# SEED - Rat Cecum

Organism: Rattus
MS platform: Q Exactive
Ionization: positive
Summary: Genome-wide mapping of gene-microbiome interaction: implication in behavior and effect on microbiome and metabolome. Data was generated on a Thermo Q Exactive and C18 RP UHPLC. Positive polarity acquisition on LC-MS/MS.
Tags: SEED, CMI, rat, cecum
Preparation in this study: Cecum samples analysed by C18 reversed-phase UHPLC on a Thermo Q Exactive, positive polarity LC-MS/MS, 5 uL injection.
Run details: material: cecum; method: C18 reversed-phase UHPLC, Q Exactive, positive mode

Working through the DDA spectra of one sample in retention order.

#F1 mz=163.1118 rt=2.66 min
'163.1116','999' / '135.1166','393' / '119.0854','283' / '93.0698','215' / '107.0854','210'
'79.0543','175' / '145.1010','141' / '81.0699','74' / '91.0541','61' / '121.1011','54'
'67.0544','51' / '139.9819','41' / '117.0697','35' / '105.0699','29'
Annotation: Composition C11H15O+; not identified further.
Fragment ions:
  m/z 163.1116 precursor
  m/z 145.1010 C11H13+
  m/z 135.1166 C10H15+
  m/z 121.1011 C9H13+
  m/z 119.0854 C9H11+
  m/z 117.0697 C9H9+
  m/z 107.0854 C8H11+
  m/z 105.0699 C8H9+
  m/z 93.0698 C7H9+
  m/z 91.0541 C7H7+
  m/z 81.0699 C6H9+
  m/z 79.0543 C6H7+
  m/z 67.0544 C5H7+

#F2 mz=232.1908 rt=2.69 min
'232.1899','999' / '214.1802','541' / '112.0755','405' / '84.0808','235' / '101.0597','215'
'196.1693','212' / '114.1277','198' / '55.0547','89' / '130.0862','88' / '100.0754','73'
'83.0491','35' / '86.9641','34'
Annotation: Ion C12H26NO3+, likely [M+H]+ of C12H25NO3; structure open.
Fragment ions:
  m/z 232.1899 precursor
  m/z 214.1802 C12H24NO2+
  m/z 196.1693 C12H22NO+
  m/z 130.0862 C6H12NO2+
  m/z 114.1277 C7H16N+
  m/z 112.0755 C6H10NO+
  m/z 101.0597 C5H9O2+
  m/z 100.0754 C5H10NO+
  m/z 84.0808 C5H10N+
  m/z 83.0491 C5H7O+
  m/z 55.0547 C4H7+

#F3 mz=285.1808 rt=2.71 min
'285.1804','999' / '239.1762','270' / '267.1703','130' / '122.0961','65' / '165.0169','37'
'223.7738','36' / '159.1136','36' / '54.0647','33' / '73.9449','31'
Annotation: Composition C14H25N2O4+; not identified further.
Fragment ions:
  m/z 285.1804 precursor
  m/z 267.1703 C14H23N2O3+
  m/z 239.1762 C13H23N2O2+
  m/z 159.1136 C7H15N2O2+
  m/z 122.0961 C8H12N+

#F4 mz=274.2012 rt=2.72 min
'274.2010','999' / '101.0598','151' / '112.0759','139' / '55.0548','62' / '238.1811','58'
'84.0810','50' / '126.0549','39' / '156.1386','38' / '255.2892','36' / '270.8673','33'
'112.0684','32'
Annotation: Ion C14H28NO4+, likely [M+H]+ of C14H27NO4; structure open.
Candidates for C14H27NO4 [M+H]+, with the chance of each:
  O=C(O)CCCCCCCCNCCCCC(=O)O (in silico), p=20%
  not listed, p=80%
Fragment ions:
  m/z 274.2010 precursor
  m/z 238.1811 C14H24NO2+
  m/z 156.1386 C9H18NO+
  m/z 126.0549 C6H8NO2+
  m/z 112.0759 C6H10NO+
  m/z 101.0598 C5H9O2+
  m/z 84.0810 C5H10N+
  m/z 55.0548 C4H7+

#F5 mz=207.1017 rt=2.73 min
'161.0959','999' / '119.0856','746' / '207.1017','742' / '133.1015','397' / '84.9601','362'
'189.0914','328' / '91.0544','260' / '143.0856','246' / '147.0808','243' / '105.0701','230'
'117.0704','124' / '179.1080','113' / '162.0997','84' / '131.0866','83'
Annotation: Composition C12H15O3+; not identified further.
Fragment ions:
  m/z 207.1017 precursor
  m/z 189.0914 C12H13O2+
  m/z 161.0959 C11H13O+
  m/z 147.0808 C10H11O+
  m/z 143.0856 C11H11+
  m/z 133.1015 C10H13+
  m/z 119.0856 C9H11+
  m/z 117.0704 C9H9+
  m/z 105.0701 C8H9+
  m/z 91.0544 C7H7+
